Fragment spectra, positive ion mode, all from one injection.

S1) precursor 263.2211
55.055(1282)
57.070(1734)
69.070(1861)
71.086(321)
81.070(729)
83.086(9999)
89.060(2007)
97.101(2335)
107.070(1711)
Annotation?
Ion C14H31O4+, likely [M+H]+ of C14H30O4; structure open. Estimated probability 0.96. Elutes at 4.1 min.
Peaks:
107.070 C4H11O3+
97.101 C7H13+
83.086 C6H11+
81.070 C6H9+
69.070 C5H9+
57.070 C4H9+
55.055 C4H7+
Candidates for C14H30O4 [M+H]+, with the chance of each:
1-[2-(2-hydroxyethoxy)ethoxy]decan-2-ol, CCCCCCCCC(O)COCCOCCO, p=8%
OCCCCCCCCCCOCCOCCO (in silico), p=7%
none of these, p=85%

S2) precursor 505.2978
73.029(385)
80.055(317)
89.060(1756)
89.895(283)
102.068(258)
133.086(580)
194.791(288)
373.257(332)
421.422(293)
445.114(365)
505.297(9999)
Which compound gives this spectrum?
Ion C23H46NaO10+, likely [M+Na]+ of C23H46O10; structure open. This ion alone may not settle the call. Estimated probability 0.91. Elutes at 4.0 min.
Peaks:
505.297 precursor
373.257 C20H37O6+
133.086 C6H13O3+
89.060 C4H9O2+
73.029 C3H5O2+

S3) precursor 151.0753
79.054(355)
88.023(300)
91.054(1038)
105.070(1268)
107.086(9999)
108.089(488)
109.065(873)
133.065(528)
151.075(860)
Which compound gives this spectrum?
Ion C9H11O2+, likely [M+H]+ of C9H10O2; structure open. Estimated probability 0.99. Elutes at 4.1 min.
Peaks:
151.075 precursor
133.065 C9H9O+ (H2O lost)
109.065 C7H9O+ (C2H2O lost)
107.086 C8H11+ (CO2 lost)
105.070 C8H9+ (CH2O2 lost)
91.054 C7H7+ (C2H4O2 lost)
Candidates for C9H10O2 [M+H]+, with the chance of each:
3,4-Dimethylbenzoic acid, Cc1ccc(C(=O)O)cc1C, p=23%
Hydrocinnamic acid, O=C(O)CCc1ccccc1, p=9%
3,5-dimethylbenzoic acid, Cc1cc(C)cc(C(=O)O)c1, p=8%
2,3-dimethylbenzoic acid, Cc1cccc(C(=O)O)c1C, p=7%
2,4-dimethylbenzoic acid, Cc1ccc(C(=O)O)c(C)c1, p=5%
none of these, p=48%

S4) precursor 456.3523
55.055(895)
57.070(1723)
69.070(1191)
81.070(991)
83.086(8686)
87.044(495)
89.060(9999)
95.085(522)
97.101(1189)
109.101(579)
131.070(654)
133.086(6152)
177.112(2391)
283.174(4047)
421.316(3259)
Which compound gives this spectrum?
Ion C22H50NO8+, likely [M+NH4]+ of C22H46O8; structure open. Estimated probability 1.00. Elutes at 4.2 min.
Peaks:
421.316 C22H45O7+ (H2O + NH3 lost)
283.174 C12H27O7+
177.112 C8H17O4+
133.086 C6H13O3+
131.070 C6H11O3+
109.101 C8H13+
97.101 C7H13+
95.085 C7H11+
89.060 C4H9O2+
87.044 C4H7O2+
83.086 C6H11+
81.070 C6H9+
69.070 C5H9+
57.070 C4H9+
55.055 C4H7+
Candidates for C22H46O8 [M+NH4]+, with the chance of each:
CCCCCCCCC(O)COCCOCCOCCOCCOCCOCCO, p=30%
none of these, p=70%

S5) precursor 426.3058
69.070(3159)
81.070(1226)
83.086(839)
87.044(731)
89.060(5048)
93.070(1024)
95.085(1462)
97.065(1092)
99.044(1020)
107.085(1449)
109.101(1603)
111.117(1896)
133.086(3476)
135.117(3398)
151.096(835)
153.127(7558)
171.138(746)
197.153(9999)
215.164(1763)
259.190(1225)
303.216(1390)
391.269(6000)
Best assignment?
Ion C20H44NO8+, likely [M+NH4]+ of C20H40O8; structure open. Estimated probability 0.97. Elutes at 4.2 min.
Peaks:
391.269 C20H39O7+ (H2O + NH3 lost)
215.164 C12H23O3+
197.153 C12H21O2+
171.138 C10H19O2+
153.127 C10H17O+
151.096 C6H15O4+
135.117 C10H15+
133.086 C6H13O3+
111.117 C8H15+
109.101 C8H13+
107.085 C8H11+
99.044 C5H7O2+
97.065 C6H9O+
95.085 C7H11+
93.070 C7H9+
89.060 C4H9O2+
87.044 C4H7O2+
83.086 C6H11+
81.070 C6H9+
69.070 C5H9+
Candidates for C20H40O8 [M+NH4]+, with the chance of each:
O=C(CCCCCCCCCO)OCCOCCOCCOCCOCCO (in silico), p=11%
none of these, p=89%

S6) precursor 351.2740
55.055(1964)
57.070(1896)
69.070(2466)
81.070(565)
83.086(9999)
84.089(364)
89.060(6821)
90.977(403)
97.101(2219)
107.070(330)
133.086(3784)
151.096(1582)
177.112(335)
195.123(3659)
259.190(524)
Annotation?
Ion formula C18H39O6+; adduct and structure open. May be an in-source fragment. Estimated probability 1.00. Elutes at 4.2 min.
Peaks:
195.123 C8H19O5+
151.096 C6H15O4+
133.086 C6H13O3+
97.101 C7H13+
89.060 C4H9O2+
83.086 C6H11+
81.070 C6H9+
69.070 C5H9+
57.070 C4H9+
55.055 C4H7+

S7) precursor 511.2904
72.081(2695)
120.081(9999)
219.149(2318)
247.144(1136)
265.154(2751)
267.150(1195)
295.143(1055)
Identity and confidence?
Ion C28H39N4O5+, likely [M+H]+ of C28H38N4O5; structure open. Estimated probability 1.00. Elutes at 4.3 min.
Peaks:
295.143 C18H19N2O2+
267.150 C17H19N2O+
265.154 C14H21N2O3+
247.144 C14H19N2O2+
219.149 C13H19N2O+
120.081 C8H10N+
72.081 C4H10N+
Candidates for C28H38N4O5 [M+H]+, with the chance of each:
CC(C)C(N)C(=O)NC(Cc1ccccc1)C(=O)NC(Cc1ccccc1)C(=O)NC(C(=O)O)C(C)C (in silico), p=20%
Bilaid A, CC(C)C(NC(=O)C(N)Cc1ccccc1)C(=O)NC(C(=O)NC(Cc1ccccc1)C(=O)O)C(C)C, p=5%
none of these, p=75%

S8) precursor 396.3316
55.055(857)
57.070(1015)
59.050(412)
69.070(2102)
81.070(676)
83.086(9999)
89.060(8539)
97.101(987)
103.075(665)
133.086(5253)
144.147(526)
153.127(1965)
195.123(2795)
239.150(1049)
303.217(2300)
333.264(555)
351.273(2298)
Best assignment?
Ion C20H46NO6+, likely [M+NH4]+ of C20H42O6; structure open. Estimated probability 0.97. Elutes at 4.3 min.
Peaks:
351.273 C18H39O6+ (C2H7N lost)
333.264 C18H37O5+ (C2H9NO lost)
195.123 C8H19O5+
153.127 C10H17O+
133.086 C6H13O3+
103.075 C5H11O2+
97.101 C7H13+
89.060 C4H9O2+
83.086 C6H11+
81.070 C6H9+
69.070 C5H9+
59.050 C3H7O+
57.070 C4H9+
55.055 C4H7+
Candidates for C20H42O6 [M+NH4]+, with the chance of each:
2-[2-[2-[2-(2-decoxyethoxy)ethoxy]ethoxy]ethoxy]ethanol, CCCCCCCCCCOCCOCCOCCOCCOCCO, p=10%
OCCCCCCCCCCCCOCCOCCOCCOCCO, p=8%
none of these, p=82%

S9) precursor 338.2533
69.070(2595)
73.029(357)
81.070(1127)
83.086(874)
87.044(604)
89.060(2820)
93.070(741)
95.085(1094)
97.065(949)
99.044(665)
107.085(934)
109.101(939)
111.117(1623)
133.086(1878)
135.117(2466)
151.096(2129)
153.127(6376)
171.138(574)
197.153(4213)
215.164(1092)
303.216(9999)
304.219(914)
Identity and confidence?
Ion C16H36NO6+, likely [M+NH4]+ of C16H32O6; structure open. Estimated probability 1.00. Elutes at 4.1 min.
Peaks:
303.216 C16H31O5+ (H2O + NH3 lost)
171.138 C10H19O2+
153.127 C10H17O+
151.096 C6H15O4+
135.117 C10H15+
133.086 C6H13O3+
111.117 C8H15+
109.101 C8H13+
107.085 C8H11+
99.044 C5H7O2+
97.065 C6H9O+
95.085 C7H11+
93.070 C7H9+
89.060 C4H9O2+
87.044 C4H7O2+
83.086 C6H11+
81.070 C6H9+
69.070 C5H9+

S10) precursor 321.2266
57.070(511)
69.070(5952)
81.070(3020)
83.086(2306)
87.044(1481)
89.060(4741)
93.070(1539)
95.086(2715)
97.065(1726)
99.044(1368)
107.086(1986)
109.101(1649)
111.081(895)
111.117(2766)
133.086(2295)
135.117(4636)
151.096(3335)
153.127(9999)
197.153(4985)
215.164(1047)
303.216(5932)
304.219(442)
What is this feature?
Ion C16H33O6+, likely [M+H]+ of C16H32O6; structure open. Estimated probability 0.94. Elutes at 4.1 min.
Peaks:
303.216 C16H31O5+ (H2O lost)
215.164 C12H23O3+
153.127 C10H17O+
151.096 C6H15O4+
135.117 C10H15+
133.086 C6H13O3+
111.117 C8H15+
111.081 C7H11O+
109.101 C8H13+
107.086 C8H11+
99.044 C5H7O2+
97.065 C6H9O+
95.086 C7H11+
93.070 C7H9+
89.060 C4H9O2+
87.044 C4H7O2+
83.086 C6H11+
81.070 C6H9+
69.070 C5H9+
57.070 C4H9+

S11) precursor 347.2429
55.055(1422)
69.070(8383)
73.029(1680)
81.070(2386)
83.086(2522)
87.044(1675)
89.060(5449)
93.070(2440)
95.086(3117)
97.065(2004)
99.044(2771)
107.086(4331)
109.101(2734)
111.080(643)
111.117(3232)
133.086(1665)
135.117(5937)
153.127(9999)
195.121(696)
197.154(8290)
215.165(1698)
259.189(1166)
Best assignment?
Ion formula C18H35O6+; adduct and structure open. This ion alone may not settle the call. Estimated probability 0.92. Elutes at 4.2 min.
Peaks:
259.189 C14H27O4+ (C4H8O2 lost)
215.165 C12H23O3+
197.154 C12H21O2+
153.127 C10H17O+
135.117 C10H15+
133.086 C6H13O3+
111.117 C8H15+
111.080 C7H11O+
109.101 C8H13+
107.086 C8H11+
99.044 C5H7O2+
97.065 C6H9O+
95.086 C7H11+
93.070 C7H9+
89.060 C4H9O2+
87.044 C4H7O2+
83.086 C6H11+
81.070 C6H9+
73.029 C3H5O2+
69.070 C5H9+
55.055 C4H7+

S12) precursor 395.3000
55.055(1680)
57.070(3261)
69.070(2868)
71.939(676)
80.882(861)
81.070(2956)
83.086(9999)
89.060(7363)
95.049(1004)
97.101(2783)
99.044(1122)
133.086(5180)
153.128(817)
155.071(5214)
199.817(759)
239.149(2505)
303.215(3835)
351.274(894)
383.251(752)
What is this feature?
Ion C20H43O7+, likely [M+H]+ of C20H42O7; structure open. Likely class: Organooxygen compounds. Estimated probability 0.97. Elutes at 4.2 min.
Peaks:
351.274 C18H39O6+ (C2H4O lost)
239.149 C10H23O6+
155.071 C8H11O3+
153.128 C10H17O+
133.086 C6H13O3+
99.044 C5H7O2+
97.101 C7H13+
95.049 C6H7O+
89.060 C4H9O2+
83.086 C6H11+
81.070 C6H9+
69.070 C5H9+
57.070 C4H9+
55.055 C4H7+
Candidates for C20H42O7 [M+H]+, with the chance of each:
OCCCCCCCCCCOCCOCCOCCOCCOCCO (in silico), p=16%
CCCCCCCCC(O)COCCOCCOCCOCCOCCO, p=4%
none of these, p=80%

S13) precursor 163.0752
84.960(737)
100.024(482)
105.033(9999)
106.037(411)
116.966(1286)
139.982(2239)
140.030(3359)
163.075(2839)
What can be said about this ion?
Ion formula C10H11O2+; adduct and structure open. Estimated probability 0.94. Elutes at 4.2 min.
Peaks:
163.075 precursor
105.033 C7H5O+ (C3H6O lost)
Candidates, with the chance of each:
3-hydroxypropyl benzoate, O=C(OCCCO)c1ccccc1 as [M+H-H2O]+, p=5%
Benzoylacetone, CC(=O)CC(=O)c1ccccc1 as [M+H]+, p=5%
Allyl benzoate, C=CCOC(=O)c1ccccc1 as [M+H]+, p=4%
none of these, p=86%

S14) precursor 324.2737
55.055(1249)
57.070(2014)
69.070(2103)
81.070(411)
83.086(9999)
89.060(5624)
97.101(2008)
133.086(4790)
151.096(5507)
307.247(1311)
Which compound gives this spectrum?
Ion C16H38NO5+, likely [M+NH4]+ of C16H34O5; structure open. Estimated probability 0.98. Elutes at 4.2 min.
Peaks:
307.247 C16H35O5+ (NH3 lost)
151.096 C6H15O4+
133.086 C6H13O3+
97.101 C7H13+
89.060 C4H9O2+
83.086 C6H11+
81.070 C6H9+
69.070 C5H9+
57.070 C4H9+
55.055 C4H7+
Candidates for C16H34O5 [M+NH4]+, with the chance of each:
10-[2-[2-(2-hydroxyethoxy)ethoxy]ethoxy]decan-1-ol, OCCCCCCCCCCOCCOCCOCCO (in silico), p=15%
1-[2-[2-(2-hydroxyethoxy)ethoxy]ethoxy]decan-2-ol, CCCCCCCCC(O)COCCOCCOCCO, p=5%
none of these, p=80%

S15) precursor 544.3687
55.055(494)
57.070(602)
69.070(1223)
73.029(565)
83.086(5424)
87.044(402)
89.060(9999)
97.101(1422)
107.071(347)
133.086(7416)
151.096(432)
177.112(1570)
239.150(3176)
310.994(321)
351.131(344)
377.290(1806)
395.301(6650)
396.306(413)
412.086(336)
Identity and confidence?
Ion C25H54NO11+, likely [M+NH4]+ of C25H50O11; structure open. Estimated probability 0.99. Elutes at 4.1 min.
Peaks:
395.301 C20H43O7+
377.290 C20H41O6+
239.150 C10H23O6+
177.112 C8H17O4+
151.096 C6H15O4+
133.086 C6H13O3+
97.101 C7H13+
89.060 C4H9O2+
87.044 C4H7O2+
83.086 C6H11+
73.029 C3H5O2+
69.070 C5H9+
57.070 C4H9+
55.055 C4H7+

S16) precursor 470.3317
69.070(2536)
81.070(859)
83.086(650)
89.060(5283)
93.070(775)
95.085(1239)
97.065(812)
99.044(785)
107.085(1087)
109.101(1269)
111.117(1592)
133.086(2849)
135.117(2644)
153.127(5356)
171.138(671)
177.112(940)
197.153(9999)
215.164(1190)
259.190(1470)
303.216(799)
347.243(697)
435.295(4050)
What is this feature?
Ion C22H48NO9+, likely [M+NH4]+ of C22H44O9; structure open. Estimated probability 0.98. Elutes at 4.3 min.
Peaks:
435.295 C22H43O8+ (H2O + NH3 lost)
215.164 C12H23O3+
197.153 C12H21O2+
177.112 C8H17O4+
171.138 C10H19O2+
153.127 C10H17O+
135.117 C10H15+
133.086 C6H13O3+
111.117 C8H15+
109.101 C8H13+
107.085 C8H11+
99.044 C5H7O2+
97.065 C6H9O+
95.085 C7H11+
93.070 C7H9+
89.060 C4H9O2+
83.086 C6H11+
81.070 C6H9+
69.070 C5H9+
Candidates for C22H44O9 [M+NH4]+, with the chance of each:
O=C(CCCCCCCCCO)OCCOCCOCCOCCOCCOCCO (in silico), p=12%
none of these, p=88%

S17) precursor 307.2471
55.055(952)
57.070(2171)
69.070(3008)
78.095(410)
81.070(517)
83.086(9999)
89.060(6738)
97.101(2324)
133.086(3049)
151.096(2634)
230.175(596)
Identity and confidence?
Ion C16H35O5+, likely [M+H]+ of C16H34O5; structure open. Estimated probability 0.92. Elutes at 4.0 min.
Peaks:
151.096 C6H15O4+
133.086 C6H13O3+
97.101 C7H13+
89.060 C4H9O2+
83.086 C6H11+
81.070 C6H9+
69.070 C5H9+
57.070 C4H9+
55.055 C4H7+
Candidates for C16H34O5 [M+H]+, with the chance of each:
10-[2-[2-(2-hydroxyethoxy)ethoxy]ethoxy]decan-1-ol, OCCCCCCCCCCOCCOCCOCCO (in silico), p=13%
none of these, p=87%

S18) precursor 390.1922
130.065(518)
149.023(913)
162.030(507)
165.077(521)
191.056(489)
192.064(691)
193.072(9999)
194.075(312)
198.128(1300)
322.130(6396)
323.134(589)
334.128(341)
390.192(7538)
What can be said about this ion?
Level 2: Roquefortine C | C22H23N5O2 | [M+H]+ | C=CC(C)(C)C12CC3C(O)=NC(=Cc4cnc[nH]4)C(=O)N3C1Nc1ccccc12. Elutes at 4.1 min.
Peaks:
390.192 precursor
322.130 C17H16N5O2+ from *C12CC3C(O)=NC(=Cc4cnc[nH]4)C(=O)N3C1Nc1ccccc12
198.128 C14H16N+
193.072 C8H9N4O2+
191.056 C8H7N4O2+
165.077 C7H9N4O+
162.030 C7H4N3O2+
130.065 C9H8N+

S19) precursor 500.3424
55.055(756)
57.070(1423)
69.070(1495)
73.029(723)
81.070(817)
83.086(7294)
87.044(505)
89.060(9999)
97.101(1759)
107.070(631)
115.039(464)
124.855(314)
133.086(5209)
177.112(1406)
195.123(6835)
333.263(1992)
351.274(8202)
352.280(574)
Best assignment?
Ion C23H50NO10+, likely [M+NH4]+ of C23H46O10; structure open. Estimated probability 0.97. Elutes at 4.0 min.
Peaks:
351.274 C18H39O6+
333.263 C18H37O5+
195.123 C8H19O5+
177.112 C8H17O4+
133.086 C6H13O3+
115.039 C5H7O3+
107.070 C4H11O3+
97.101 C7H13+
89.060 C4H9O2+
87.044 C4H7O2+
83.086 C6H11+
81.070 C6H9+
73.029 C3H5O2+
69.070 C5H9+
57.070 C4H9+
55.055 C4H7+

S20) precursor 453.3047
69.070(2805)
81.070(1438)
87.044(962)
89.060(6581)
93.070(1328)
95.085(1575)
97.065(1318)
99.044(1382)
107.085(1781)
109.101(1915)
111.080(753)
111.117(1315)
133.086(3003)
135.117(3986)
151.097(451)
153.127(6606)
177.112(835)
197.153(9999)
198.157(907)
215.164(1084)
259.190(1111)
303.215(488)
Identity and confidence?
Ion C22H45O9+, likely [M+H]+ of C22H44O9; structure open. Estimated probability 0.98. Elutes at 4.3 min.
Peaks:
259.190 C14H27O4+
215.164 C12H23O3+
197.153 C12H21O2+
177.112 C8H17O4+
153.127 C10H17O+
151.097 C6H15O4+
135.117 C10H15+
133.086 C6H13O3+
111.117 C8H15+
111.080 C7H11O+
109.101 C8H13+
107.085 C8H11+
99.044 C5H7O2+
97.065 C6H9O+
95.085 C7H11+
93.070 C7H9+
89.060 C4H9O2+
87.044 C4H7O2+
81.070 C6H9+
69.070 C5H9+

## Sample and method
Sample origin: Homo sapiens
Instrument: Q Exactive
Time: 16:00 h
Material: saliva
Extract: 80% methanol
Study: SEED - Saliva Dataset
